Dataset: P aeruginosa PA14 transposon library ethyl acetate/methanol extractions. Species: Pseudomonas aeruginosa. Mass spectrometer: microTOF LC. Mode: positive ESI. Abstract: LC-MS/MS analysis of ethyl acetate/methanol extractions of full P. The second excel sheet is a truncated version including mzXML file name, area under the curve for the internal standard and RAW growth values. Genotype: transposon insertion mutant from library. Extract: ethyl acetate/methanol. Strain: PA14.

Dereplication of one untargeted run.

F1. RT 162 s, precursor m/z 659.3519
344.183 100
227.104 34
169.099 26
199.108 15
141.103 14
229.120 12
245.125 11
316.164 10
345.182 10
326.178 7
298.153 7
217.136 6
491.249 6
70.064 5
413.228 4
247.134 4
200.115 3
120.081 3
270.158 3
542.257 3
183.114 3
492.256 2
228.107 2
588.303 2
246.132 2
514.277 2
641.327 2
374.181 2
Likely formula C32H46N6O9 ([M+H]+, ion C32H47N6O9+). Likely class: Carboxylic acids and derivatives. Estimated probability 0.98.
Peak assignments: 245.125 C9H17N4O4+; 217.136 C13H17N2O+; 199.108 C9H15N2O3+; 169.099 C13H13+; 141.103 C7H13N2O+; 70.064 C4H8N+
Structure candidates for C32H46N6O9 [M+H]+, most likely first: CC(N)C(=O)N1CCCC1C(=O)NC(Cc1ccccc1)C(=O)N1CCCC1C(=O)NC(CCC(=O)O)C(=O)NC(C(=O)O)C(C)C (in silico), p=22%; not listed, p=78%

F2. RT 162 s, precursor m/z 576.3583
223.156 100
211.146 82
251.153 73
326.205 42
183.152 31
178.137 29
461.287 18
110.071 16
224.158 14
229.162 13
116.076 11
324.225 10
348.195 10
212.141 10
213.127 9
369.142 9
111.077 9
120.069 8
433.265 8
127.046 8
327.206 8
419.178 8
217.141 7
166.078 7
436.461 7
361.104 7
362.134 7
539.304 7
Likely formula C28H45N7O6 ([M+H]+, ion C28H46N7O6+). Estimated probability 0.94.
Peak assignments: 362.134 C17H20N3O6+; 217.141 C7H17N6O2+; 213.127 C15H17O+; 110.071 C5H8N3+
Structure candidates for C28H45N7O6 [M+H]+, most likely first: CC(C)CC(NC(=O)C1CCCN1C(=O)C(CC(C)C)NC(=O)C(N)Cc1cnc[nH]1)C(=O)N1CCCC1C(=O)O, p=30%; CCC(C)C(NC(=O)C1CCCN1C(=O)C(NC(=O)C(N)Cc1cnc[nH]1)C(C)CC)C(=O)N1CCCC1C(=O)O (in silico), p=4%; CCC(C)C(NC(=O)C(N)Cc1cnc[nH]1)C(=O)N1CCCC1C(=O)NC(CC(C)C)C(=O)N1CCCC1C(=O)O (in silico), p=3%; not listed, p=63%

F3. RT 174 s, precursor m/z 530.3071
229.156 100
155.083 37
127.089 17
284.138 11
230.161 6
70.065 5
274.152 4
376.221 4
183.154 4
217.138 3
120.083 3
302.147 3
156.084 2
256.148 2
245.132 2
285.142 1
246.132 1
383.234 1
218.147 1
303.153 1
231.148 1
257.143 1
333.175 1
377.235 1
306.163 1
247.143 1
Likely formula C27H39N5O6 ([M+H]+, ion C27H40N5O6+). Estimated probability 0.99.
Peak assignments: 229.156 C11H21N2O3+; 155.083 C7H11N2O2+; 70.065 C4H8N+
Structure candidates for C27H39N5O6 [M+H]+, most likely first: CCC(C)C(NC(=O)C1CCCN1C(=O)C(Cc1ccccc1)NC(=O)C1CCCN1C(=O)CN)C(=O)O, p=49%; CC(C)CC(NC(=O)C1CCCN1C(=O)C(Cc1ccccc1)NC(=O)C1CCCN1C(=O)CN)C(=O)O, p=21%; not listed, p=30%

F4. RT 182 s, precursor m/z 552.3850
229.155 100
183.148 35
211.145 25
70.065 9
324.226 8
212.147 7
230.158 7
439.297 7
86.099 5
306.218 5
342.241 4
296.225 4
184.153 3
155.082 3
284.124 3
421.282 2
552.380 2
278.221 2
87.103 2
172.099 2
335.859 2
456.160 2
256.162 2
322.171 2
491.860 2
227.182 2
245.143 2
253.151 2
Likely formula C28H49N5O6 ([M+H]+, ion C28H50N5O6+). Estimated probability 0.95.
Peak assignments: 552.380 C28H50N5O6+ precursor; 306.218 C17H28N3O2+; 229.155 C11H21N2O3+; 211.145 C11H19N2O2+; 70.065 C4H8N+
Structure candidates for C28H49N5O6 [M+H]+, most likely first: CC(C)CC(N)C(=O)N1CCCC1C(=O)NC(CC(C)C)C(=O)N1CCCC1C(=O)NC(CC(C)C)C(=O)O, p=33%; CCC(C)C(N)C(=O)N1CCCC1C(=O)NC(C(=O)N1CCCC1C(=O)NC(C(=O)O)C(C)CC)C(C)CC (in silico), p=10%; not listed, p=57%

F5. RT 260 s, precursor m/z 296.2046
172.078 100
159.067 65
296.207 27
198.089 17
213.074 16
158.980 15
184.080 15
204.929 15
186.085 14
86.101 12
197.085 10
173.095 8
The ion is C20H26NO+. Estimated probability 0.91.
Peak assignments: 173.095 C12H13O+; 172.078 C11H10NO+

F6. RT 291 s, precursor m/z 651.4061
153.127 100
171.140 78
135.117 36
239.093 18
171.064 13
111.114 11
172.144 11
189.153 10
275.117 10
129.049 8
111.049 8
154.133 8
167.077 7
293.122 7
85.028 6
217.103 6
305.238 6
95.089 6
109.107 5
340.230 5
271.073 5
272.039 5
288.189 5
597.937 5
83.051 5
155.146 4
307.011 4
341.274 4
Likely formula C32H58O13 ([M+H]+, ion C32H59O13+). Estimated probability 0.95.
Peak assignments: 293.122 C12H21O8+; 271.073 C19H11O2+; 239.093 C12H15O5+; 217.103 C17H13+; 171.064 C8H11O4+; 153.127 C10H17O+; 135.117 C10H15+; 85.028 C4H5O2+; 83.051 C5H7O+
Structure candidates for C32H58O13 [M+H]+, most likely first: Rha-Rha-C10-C10, CCCCCCCC(CC(=O)O)OC(=O)CC(CCCCCCC)OC1OC(C)C(O)C(O)C1OC1OC(C)C(O)C(O)C1O, p=50%; CCCCCCCC(CC(=O)O)OC(=O)CC(CCCCCCC)OC1OC(C)C(O)C(OC2OC(C)C(O)C(O)C2O)C1O, p=8%; not listed, p=42%
